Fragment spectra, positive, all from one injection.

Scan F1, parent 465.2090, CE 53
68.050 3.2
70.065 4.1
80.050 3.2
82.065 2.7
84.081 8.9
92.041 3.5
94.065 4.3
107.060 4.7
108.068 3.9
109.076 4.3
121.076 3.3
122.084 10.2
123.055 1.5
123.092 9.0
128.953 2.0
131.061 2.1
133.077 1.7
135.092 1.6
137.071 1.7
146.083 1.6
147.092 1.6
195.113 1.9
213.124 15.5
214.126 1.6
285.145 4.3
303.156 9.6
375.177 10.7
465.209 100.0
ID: C19H33N2O11+ fits the precursor and fragments; [M+H]+ of C19H32N2O11. Structure not assigned. Retention 21.5 min.

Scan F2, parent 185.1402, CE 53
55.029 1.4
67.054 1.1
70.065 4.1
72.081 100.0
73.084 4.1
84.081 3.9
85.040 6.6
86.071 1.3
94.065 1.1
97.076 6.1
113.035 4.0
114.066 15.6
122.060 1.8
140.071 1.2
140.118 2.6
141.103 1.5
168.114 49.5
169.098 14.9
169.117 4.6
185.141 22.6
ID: Ion C8H17N4O+, likely [M+H]+ of C8H16N4O; structure open. Retention 21.8 min.

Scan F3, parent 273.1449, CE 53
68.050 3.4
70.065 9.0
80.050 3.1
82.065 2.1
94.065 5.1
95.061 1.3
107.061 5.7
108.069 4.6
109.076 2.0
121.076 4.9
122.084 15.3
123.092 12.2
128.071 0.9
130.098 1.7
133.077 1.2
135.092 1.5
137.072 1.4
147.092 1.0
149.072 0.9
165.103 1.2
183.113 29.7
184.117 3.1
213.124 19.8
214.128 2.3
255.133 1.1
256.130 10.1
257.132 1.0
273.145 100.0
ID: Best ion formula, uncertain: C12H21N2O5+. Retention 21.4 min.

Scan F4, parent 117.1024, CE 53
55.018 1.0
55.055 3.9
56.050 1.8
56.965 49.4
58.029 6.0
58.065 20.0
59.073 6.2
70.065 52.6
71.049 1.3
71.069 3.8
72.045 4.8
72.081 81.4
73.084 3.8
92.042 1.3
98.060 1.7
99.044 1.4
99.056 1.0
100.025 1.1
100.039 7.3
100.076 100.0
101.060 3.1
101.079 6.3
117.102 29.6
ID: The ion is C5H13N2O+. Retention 21.7 min.
Ranked candidates for C5H12N2O [M+H]+: N-monoacetylalkane-alpha,omega-diamine, CC(=O)NCCCN: 10%; none of these: 90%

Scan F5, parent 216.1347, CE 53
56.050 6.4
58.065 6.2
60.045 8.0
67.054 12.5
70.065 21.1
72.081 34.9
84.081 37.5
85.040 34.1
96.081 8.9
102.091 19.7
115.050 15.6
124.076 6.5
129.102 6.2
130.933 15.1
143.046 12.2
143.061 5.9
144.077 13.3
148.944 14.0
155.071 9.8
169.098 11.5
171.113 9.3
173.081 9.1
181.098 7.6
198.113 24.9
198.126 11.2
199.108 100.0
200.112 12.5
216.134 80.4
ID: Ion C9H18N3O3+, likely [M+H]+ of C9H17N3O3; structure open. Retention 21.9 min.

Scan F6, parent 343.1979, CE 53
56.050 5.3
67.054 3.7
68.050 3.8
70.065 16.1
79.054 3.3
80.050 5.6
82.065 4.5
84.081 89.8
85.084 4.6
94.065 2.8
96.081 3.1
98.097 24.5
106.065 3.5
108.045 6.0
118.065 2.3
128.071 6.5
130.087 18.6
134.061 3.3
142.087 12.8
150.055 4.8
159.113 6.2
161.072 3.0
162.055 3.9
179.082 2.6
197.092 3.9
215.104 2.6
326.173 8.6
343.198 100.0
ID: Best ion formula, uncertain: C15H27N4O5+. Retention 21.6 min.

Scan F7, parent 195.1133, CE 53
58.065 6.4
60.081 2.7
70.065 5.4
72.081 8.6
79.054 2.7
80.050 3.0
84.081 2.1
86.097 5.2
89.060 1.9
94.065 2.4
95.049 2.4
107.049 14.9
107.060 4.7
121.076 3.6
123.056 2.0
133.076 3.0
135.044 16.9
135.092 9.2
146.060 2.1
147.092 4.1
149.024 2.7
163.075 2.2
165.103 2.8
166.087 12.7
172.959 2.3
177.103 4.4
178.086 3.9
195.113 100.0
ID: The ion is C10H15N2O2+. Retention 21.4 min.

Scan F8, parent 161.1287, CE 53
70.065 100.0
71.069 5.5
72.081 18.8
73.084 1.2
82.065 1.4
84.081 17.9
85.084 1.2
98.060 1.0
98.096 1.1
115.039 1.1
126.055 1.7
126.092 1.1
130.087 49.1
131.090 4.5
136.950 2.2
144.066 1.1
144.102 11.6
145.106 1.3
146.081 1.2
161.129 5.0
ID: The ion is C7H17N2O2+. Likely class: Carboxylic acids and derivatives. Retention 21.7 min.

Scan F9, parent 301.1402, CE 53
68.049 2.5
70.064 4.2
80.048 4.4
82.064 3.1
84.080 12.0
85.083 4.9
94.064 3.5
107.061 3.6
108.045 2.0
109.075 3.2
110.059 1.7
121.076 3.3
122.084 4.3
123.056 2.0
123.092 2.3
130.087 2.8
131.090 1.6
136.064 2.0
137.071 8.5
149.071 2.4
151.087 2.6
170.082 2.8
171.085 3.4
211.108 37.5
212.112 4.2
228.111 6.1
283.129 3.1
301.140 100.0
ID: The ion is C13H21N2O6+. Retention 21.5 min.

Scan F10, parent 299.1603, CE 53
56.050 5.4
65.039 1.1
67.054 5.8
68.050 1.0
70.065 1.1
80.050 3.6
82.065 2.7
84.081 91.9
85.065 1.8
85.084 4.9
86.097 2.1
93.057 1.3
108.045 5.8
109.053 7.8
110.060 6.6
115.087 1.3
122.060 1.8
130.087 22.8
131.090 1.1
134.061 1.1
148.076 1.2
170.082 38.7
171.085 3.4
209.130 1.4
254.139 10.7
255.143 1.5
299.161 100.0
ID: The ion is C14H23N2O5+. Likely class: Carboxylic acids and derivatives. Retention 21.4 min.

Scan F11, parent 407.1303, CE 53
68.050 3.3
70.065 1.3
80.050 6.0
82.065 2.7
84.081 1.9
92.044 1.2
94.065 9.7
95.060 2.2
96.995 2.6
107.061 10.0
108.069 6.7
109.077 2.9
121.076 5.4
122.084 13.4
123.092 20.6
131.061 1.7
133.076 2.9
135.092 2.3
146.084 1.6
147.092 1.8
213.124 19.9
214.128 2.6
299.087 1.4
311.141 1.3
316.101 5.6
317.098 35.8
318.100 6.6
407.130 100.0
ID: Formula only (level 4): C15H22N2O11, [M+H]+. Retention 21.7 min.

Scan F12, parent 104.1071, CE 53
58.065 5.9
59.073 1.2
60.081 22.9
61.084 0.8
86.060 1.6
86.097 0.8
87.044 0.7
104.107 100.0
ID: The ion is C5H14NO+. Retention 21.4 min.

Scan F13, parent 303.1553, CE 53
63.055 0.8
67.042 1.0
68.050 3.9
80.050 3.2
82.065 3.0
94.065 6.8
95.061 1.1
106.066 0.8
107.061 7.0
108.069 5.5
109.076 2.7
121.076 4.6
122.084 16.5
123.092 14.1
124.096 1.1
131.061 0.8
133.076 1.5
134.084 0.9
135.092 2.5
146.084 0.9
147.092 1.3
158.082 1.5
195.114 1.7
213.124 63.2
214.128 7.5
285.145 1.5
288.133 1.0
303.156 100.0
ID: Best ion formula, uncertain: C13H23N2O6+. Retention 21.5 min.

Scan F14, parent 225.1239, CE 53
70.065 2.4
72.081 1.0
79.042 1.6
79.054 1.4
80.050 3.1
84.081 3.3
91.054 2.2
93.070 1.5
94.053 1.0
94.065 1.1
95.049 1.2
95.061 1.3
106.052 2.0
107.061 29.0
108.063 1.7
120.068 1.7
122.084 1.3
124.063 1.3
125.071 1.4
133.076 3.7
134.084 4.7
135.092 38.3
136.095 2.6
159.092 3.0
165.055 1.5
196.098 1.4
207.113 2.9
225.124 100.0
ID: Ion C11H17N2O3+, likely [M+H]+ of C11H16N2O3; structure open. Retention 21.6 min.

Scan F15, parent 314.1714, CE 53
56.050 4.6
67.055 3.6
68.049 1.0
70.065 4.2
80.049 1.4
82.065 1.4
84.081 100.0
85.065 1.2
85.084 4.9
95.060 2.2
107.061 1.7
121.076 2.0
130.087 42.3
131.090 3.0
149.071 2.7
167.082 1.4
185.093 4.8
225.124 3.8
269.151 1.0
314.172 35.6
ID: Level 4: C14H23N3O5 | [M+H]+. Retention 21.4 min.

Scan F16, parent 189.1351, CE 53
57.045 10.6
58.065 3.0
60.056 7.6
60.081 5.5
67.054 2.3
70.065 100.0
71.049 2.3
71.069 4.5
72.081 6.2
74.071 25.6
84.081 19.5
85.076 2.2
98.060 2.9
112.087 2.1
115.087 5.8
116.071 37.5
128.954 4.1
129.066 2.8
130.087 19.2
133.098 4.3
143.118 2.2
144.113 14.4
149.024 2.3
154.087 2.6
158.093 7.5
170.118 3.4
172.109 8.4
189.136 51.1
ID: Tentative: Targinine (C7H16N4O2, [M+H]+), CN=C(N)NCCCC(N)C(=O)O, or a close isomer. Belongs to Organic acids and derivatives > Carboxylic acids and derivatives. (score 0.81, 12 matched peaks). Retention 21.9 min.

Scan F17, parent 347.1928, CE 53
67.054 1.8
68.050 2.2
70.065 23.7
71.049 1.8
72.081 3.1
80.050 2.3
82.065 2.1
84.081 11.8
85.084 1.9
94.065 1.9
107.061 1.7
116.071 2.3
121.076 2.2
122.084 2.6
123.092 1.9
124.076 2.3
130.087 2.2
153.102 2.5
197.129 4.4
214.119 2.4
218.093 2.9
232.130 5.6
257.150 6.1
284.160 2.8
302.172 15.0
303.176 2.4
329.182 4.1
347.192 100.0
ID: Best ion formula, uncertain: C14H27N4O6+. Retention 21.4 min.

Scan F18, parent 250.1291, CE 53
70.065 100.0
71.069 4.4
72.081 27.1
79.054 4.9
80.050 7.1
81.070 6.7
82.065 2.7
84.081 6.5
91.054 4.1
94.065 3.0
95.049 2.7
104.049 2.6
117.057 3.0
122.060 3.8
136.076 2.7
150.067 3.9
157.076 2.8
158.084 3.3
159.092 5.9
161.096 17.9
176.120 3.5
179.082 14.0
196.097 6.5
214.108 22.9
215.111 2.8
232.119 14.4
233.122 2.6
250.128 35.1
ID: Ion C10H20NO6+, likely [M+H]+ of C10H19NO6; structure open. Retention 21.8 min.

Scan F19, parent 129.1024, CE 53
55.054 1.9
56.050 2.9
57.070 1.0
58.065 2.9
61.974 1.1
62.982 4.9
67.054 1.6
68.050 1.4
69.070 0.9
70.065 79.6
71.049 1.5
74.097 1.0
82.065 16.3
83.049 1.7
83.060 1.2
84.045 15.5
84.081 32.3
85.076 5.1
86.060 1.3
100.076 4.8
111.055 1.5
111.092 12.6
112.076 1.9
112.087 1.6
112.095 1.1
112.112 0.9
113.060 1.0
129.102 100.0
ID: The ion is C6H13N2O+. Retention 21.9 min.

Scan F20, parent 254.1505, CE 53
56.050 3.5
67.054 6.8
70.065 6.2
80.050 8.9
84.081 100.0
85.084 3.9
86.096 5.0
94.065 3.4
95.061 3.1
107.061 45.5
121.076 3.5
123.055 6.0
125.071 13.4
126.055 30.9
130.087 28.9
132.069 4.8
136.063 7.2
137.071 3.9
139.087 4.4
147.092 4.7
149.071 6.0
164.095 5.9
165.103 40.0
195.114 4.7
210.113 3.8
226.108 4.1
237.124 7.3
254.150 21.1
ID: Best ion formula, uncertain: C12H20N3O3+. Retention 21.8 min.

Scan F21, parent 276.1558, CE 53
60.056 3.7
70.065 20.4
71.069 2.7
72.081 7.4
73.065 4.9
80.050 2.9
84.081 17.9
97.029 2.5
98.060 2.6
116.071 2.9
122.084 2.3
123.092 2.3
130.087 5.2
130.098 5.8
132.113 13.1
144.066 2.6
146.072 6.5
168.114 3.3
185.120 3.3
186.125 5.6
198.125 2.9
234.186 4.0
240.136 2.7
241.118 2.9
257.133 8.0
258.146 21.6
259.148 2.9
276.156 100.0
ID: Best ion formula, uncertain: C11H22N3O5+. Retention 21.5 min.

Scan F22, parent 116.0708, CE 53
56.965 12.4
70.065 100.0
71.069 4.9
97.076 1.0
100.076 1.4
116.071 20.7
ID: Best structure, with high confidence: Proline, O=C(O)C1CCCN1 (C5H9NO2, [M+H]+). Likely class: Carboxylic acids and derivatives. Retention 21.4 min.
Ranked candidates for C5H9NO2 [M+H]+: Proline, O=C(O)C1CCCN1: 91%; none of these: 9%

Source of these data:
Organism listed for the study: Mus musculus
Acquired on: Thermo Q Exactive Orbitrap
Sample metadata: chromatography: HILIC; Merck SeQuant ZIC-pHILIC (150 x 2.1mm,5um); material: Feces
Dataset: Human to mouse microbiota transfer model demonstrates disease-modifying effects of the short-chain fatty acid biotherapy modified microbiota
